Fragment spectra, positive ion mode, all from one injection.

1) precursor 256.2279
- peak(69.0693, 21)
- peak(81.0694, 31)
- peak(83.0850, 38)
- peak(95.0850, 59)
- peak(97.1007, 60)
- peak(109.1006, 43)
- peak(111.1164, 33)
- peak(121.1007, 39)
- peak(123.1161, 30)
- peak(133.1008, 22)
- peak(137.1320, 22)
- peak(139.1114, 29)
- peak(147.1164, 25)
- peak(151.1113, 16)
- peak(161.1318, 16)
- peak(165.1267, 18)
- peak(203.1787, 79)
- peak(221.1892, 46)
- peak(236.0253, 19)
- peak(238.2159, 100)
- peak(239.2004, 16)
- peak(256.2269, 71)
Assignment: Ion formula C15H30NO2+; adduct and structure open. Confidence 0.99. Retention 9.2 min.

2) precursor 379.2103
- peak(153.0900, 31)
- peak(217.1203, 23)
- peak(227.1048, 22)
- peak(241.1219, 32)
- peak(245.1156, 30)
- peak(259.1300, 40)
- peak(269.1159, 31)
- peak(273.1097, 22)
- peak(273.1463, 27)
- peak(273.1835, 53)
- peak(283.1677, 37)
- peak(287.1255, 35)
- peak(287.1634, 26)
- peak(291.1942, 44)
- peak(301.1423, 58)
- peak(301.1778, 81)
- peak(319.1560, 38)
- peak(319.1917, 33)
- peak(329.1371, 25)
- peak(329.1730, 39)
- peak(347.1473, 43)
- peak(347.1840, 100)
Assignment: Ion formula C21H31O6+; adduct and structure open. Confidence 1.00. Retention 8.3 min.

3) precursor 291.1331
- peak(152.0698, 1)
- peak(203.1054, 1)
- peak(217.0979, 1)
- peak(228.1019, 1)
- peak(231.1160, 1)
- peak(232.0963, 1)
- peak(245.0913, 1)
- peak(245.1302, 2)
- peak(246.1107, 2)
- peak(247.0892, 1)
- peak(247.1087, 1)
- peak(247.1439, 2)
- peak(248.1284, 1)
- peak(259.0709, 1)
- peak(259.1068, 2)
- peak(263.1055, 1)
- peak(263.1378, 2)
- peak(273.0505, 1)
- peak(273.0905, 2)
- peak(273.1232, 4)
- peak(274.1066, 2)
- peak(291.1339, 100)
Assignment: Ion formula C15H19N2O4+; adduct and structure open. Confidence 0.99. Retention 2.4 min.

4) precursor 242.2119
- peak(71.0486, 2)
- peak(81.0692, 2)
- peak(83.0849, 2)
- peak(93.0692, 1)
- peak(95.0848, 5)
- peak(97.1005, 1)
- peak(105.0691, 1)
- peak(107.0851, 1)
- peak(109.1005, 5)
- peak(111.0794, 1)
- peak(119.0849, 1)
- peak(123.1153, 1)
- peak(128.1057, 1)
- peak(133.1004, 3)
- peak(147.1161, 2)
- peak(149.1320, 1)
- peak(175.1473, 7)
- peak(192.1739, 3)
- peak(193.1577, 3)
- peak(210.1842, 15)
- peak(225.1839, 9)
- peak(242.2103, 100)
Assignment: Ion formula C14H28NO2+; adduct and structure open. Confidence 1.00. Retention 8.3 min.

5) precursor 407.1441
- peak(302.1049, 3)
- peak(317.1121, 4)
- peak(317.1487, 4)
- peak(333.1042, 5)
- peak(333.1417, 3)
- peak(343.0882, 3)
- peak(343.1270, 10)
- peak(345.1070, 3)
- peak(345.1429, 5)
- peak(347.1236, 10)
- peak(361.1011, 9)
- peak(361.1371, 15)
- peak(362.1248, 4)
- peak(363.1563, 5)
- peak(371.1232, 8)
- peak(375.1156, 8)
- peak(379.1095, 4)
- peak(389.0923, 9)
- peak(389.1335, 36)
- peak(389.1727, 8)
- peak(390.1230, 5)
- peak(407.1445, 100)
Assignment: Ion C19H23N2O8+; neutral C19H22N2O8, RDBE 10; structure open. Retention 2.0 min.

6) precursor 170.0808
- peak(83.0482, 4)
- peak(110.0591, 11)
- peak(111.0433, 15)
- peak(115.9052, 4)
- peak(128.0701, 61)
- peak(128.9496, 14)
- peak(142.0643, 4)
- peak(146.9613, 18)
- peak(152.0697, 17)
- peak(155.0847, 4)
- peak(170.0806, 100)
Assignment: Ion formula C8H12NO3+; adduct and structure open. Confidence 1.00. Retention 1.5 min.

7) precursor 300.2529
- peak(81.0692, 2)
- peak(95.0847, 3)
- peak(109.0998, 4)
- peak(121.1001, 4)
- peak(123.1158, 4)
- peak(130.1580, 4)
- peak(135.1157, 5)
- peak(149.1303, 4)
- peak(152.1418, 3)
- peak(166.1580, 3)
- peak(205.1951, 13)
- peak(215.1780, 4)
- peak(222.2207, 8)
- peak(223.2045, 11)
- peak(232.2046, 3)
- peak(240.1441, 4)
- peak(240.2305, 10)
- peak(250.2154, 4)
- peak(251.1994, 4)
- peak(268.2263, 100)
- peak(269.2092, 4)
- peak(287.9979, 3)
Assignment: Ion formula C17H34NO3+; adduct and structure open. Confidence 0.99. Retention 9.4 min.
Candidates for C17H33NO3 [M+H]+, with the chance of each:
9-(octylamino)-9-oxononanoic acid, CCCCCCCCNC(=O)CCCCCCCC(=O)O: 11%
something else: 89%

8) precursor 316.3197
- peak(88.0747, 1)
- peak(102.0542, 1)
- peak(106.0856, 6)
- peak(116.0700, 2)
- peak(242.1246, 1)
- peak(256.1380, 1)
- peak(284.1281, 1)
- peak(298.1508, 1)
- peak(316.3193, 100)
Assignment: Ion formula C19H42NO2+; adduct and structure open. Confidence 1.00. Retention 8.5 min.

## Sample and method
Source given for the study: environmental samples
Acquired on: Q Exactive
Study design: Deep (>500 m) Pacific Ocean seawater samples from several sites were analysed for refractory dissolved organic matter by untargeted mass spectrometry. The design is descriptive across sampling sites, with blanks and standards as controls.
Run details: material: deep seawater dissolved organic matter; setting: Eastern Tropical North Pacific, deep water (>500 m)
Data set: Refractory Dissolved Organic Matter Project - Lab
